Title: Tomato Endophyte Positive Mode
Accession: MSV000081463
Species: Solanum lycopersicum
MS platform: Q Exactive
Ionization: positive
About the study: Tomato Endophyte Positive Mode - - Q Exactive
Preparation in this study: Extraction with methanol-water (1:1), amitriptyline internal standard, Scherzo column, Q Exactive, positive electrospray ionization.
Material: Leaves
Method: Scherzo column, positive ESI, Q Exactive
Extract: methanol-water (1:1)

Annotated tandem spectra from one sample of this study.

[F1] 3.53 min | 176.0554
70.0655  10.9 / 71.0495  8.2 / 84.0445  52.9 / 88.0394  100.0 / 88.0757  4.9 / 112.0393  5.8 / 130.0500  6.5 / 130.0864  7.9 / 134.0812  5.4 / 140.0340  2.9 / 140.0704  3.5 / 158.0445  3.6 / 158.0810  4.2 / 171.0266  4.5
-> Composition C6H10NO5+; not identified further. Class: Carboxylic acids and derivatives.
Assigned peaks: m/z 130.0500 C5H8NO3+; m/z 112.0393 C5H6NO2+; m/z 88.0757 C4H10NO+; m/z 88.0394 C3H6NO2+; m/z 84.0445 C4H6NO+; m/z 71.0495 C4H7O+; m/z 70.0655 C4H8N+

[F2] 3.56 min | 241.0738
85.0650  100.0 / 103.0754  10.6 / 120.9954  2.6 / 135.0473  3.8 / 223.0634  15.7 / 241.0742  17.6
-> Ion C8H17O6S+, likely [M+H]+ of C8H16O6S; structure open.
Assigned peaks: m/z 241.0742 C8H17O6S+ (precursor); m/z 223.0634 C8H15O5S+; m/z 103.0754 C5H11O2+; m/z 85.0650 C5H9O+

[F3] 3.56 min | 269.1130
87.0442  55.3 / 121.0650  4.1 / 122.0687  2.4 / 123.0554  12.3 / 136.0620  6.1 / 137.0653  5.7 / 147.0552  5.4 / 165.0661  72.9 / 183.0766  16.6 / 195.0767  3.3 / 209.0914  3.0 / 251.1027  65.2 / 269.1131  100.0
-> Ion C12H17N2O5+, likely [M+H]+ of C12H16N2O5; structure open.
Assigned peaks: m/z 269.1131 C12H17N2O5+ (precursor); m/z 251.1027 C12H15N2O4+; m/z 209.0914 C10H13N2O3+; m/z 195.0767 C9H11N2O3+; m/z 183.0766 C8H11N2O3+; m/z 165.0661 C8H9N2O2+; m/z 147.0552 C8H7N2O+; m/z 123.0554 C6H7N2O+; m/z 121.0650 C8H9O+; m/z 87.0442 C4H7O2+

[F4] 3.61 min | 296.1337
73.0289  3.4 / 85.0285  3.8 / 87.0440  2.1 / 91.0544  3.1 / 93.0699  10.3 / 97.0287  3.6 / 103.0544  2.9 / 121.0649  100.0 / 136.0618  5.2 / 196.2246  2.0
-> Formula only (level 4): ion C11H22NO8+; adduct uncertain.
Assigned peaks: m/z 121.0649 C8H9O+; m/z 93.0699 C7H9+

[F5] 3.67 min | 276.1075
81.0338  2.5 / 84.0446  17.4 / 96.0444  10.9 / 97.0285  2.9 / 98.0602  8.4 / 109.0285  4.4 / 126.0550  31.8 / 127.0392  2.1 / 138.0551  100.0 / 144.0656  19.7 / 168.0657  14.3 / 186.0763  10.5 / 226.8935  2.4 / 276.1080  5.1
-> Composition C11H18NO7+; not identified further. Class: Organooxygen compounds.
Assigned peaks: m/z 276.1080 C11H18NO7+ (precursor); m/z 186.0763 C8H12NO4+; m/z 168.0657 C8H10NO3+; m/z 144.0656 C6H10NO3+; m/z 138.0551 C7H8NO2+; m/z 126.0550 C6H8NO2+; m/z 109.0285 C6H5O2+; m/z 98.0602 C5H8NO+; m/z 96.0444 C5H6NO+; m/z 84.0446 C4H6NO+

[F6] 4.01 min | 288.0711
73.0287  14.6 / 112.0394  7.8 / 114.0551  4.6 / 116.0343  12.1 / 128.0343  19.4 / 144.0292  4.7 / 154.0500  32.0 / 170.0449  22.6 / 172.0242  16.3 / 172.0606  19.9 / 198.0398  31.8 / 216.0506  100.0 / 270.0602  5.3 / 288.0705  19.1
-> Composition C11H14NO8+; not identified further.
Assigned peaks: m/z 288.0705 C11H14NO8+ (precursor); m/z 270.0602 C11H12NO7+; m/z 216.0506 C8H10NO6+; m/z 198.0398 C8H8NO5+; m/z 172.0606 C7H10NO4+; m/z 172.0242 C6H6NO5+; m/z 170.0449 C7H8NO4+; m/z 154.0500 C7H8NO3+; m/z 144.0292 C5H6NO4+; m/z 128.0343 C5H6NO3+; m/z 116.0343 C4H6NO3+; m/z 114.0551 C5H8NO2+; m/z 112.0394 C5H6NO2+; m/z 73.0287 C3H5O2+

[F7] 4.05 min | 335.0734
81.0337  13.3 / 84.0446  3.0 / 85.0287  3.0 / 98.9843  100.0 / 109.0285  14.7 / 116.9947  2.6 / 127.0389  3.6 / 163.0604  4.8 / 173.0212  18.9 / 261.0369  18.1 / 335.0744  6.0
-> Ion C9H20O11P+, likely [M+H]+ of C9H19O11P; structure open. Class: Glycerophospholipids.
Candidates for C9H19O11P [M+H]+, with the chance of each: Glycerylphosphoinositol, O=P(O)(OCC(O)CO)OC1C(O)C(O)C(O)C(O)C1O, p=0.39; O=P(O)(OCC(O)CO)OC1OC(CO)C(O)C(O)C1O, p=0.04; O=P(O)(OC(CO)CO)OC1C(O)C(O)C(O)C(O)C1O (in silico), p=0.03; other, p=0.54
Assigned peaks: m/z 335.0744 C9H20O11P+ (precursor); m/z 261.0369 C6H14O9P+; m/z 173.0212 C3H10O6P+; m/z 163.0604 C6H11O5+; m/z 109.0285 C6H5O2+; m/z 98.9843 H4O4P+; m/z 81.0337 C5H5O+

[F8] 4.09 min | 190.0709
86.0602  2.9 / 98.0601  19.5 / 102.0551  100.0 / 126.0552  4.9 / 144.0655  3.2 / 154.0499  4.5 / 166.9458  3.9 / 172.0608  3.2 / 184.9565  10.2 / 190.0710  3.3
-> Ion C7H12NO5+, likely [M+H]+ of C7H11NO5; structure open.
Assigned peaks: m/z 190.0710 C7H12NO5+ (precursor); m/z 154.0499 C7H8NO3+; m/z 126.0552 C6H8NO2+; m/z 102.0551 C4H8NO2+; m/z 98.0601 C5H8NO+

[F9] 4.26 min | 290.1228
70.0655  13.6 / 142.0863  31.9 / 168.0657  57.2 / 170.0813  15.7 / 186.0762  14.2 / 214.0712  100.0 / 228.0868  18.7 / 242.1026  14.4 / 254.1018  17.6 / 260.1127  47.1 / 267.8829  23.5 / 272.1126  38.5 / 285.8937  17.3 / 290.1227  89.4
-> Ion C12H20NO7+, likely [M+H]+ of C12H19NO7; structure open.
Assigned peaks: m/z 290.1227 C12H20NO7+ (precursor); m/z 272.1126 C12H18NO6+; m/z 260.1127 C11H18NO6+; m/z 254.1018 C12H16NO5+; m/z 242.1026 C11H16NO5+; m/z 228.0868 C10H14NO5+; m/z 214.0712 C9H12NO5+; m/z 186.0762 C8H12NO4+; m/z 170.0813 C8H12NO3+; m/z 168.0657 C8H10NO3+; m/z 142.0863 C7H12NO2+; m/z 70.0655 C4H8N+

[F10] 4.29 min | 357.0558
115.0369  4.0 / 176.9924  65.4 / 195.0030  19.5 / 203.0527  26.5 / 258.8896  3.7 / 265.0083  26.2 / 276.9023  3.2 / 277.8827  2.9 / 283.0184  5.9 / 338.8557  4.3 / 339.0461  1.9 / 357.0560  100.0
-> Ion C9H19NaO11P+, likely [M+Na]+ of C9H19O11P; structure open.
Candidates for C9H19O11P [M+Na]+, with the chance of each: Glycerylphosphoinositol, O=P(O)(OCC(O)CO)OC1C(O)C(O)C(O)C(O)C1O, p=0.40; O=P(O)(OC(CO)CO)OC1C(O)C(O)C(O)C(O)C1O (in silico), p=0.05; O=P(O)(OCC(O)CO)OC1OC(CO)C(O)C(O)C1O, p=0.04; other, p=0.51
Assigned peaks: m/z 357.0560 C9H19NaO11P+ (precursor); m/z 283.0184 C6H13NaO9P+; m/z 265.0083 C6H11NaO8P+; m/z 203.0527 C6H12NaO6+; m/z 195.0030 C3H9NaO6P+; m/z 176.9924 C3H7NaO5P+; m/z 115.0369 C3H8NaO3+

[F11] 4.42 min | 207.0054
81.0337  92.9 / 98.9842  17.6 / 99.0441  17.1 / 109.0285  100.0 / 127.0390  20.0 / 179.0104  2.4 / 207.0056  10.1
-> Composition C6H8O6P+; not identified further.
Assigned peaks: m/z 207.0056 C6H8O6P+ (precursor); m/z 127.0390 C6H7O3+; m/z 109.0285 C6H5O2+; m/z 99.0441 C5H7O2+; m/z 98.9842 H4O4P+; m/z 81.0337 C5H5O+

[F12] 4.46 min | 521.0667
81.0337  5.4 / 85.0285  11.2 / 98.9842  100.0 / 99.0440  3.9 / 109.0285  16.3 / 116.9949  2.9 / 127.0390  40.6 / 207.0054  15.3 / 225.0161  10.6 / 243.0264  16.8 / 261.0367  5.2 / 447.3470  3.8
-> Composition C12H27O18P2+; not identified further. Class: Organooxygen compounds.
Candidates for C6H13O9P [2M+H]+, with the chance of each: Glucose 6-phosphate, O=P(O)(O)OCC1OC(O)C(O)C(O)C1O, p=0.38; other, p=0.62
Assigned peaks: m/z 261.0367 C6H14O9P+; m/z 243.0264 C6H12O8P+; m/z 225.0161 C6H10O7P+; m/z 207.0054 C6H8O6P+; m/z 127.0390 C6H7O3+; m/z 109.0285 C6H5O2+; m/z 98.9842 H4O4P+; m/z 85.0285 C4H5O2+; m/z 81.0337 C5H5O+
